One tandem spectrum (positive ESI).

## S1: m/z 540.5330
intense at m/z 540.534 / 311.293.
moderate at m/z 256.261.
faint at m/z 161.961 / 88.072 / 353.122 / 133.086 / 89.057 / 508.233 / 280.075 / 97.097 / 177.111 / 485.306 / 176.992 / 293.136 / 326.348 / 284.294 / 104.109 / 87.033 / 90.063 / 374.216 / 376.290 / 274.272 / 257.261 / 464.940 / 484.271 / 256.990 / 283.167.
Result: The ion is C34H70NO3+. Class: Fatty Acyls. Confidence 0.92. RT = 17.2 min

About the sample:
Sample origin: Mus musculus
Acquired on: 6545 Q-TOF LC/MS
Treatment: sham (no EV treatment)
Material: bronchoalveolar lavage fluid
Latitude and longitude as deposited: 40.00 N, 83.02 W
Health: ARDS model
Extract: chloroform-methanol-water (1:3:1)
Study: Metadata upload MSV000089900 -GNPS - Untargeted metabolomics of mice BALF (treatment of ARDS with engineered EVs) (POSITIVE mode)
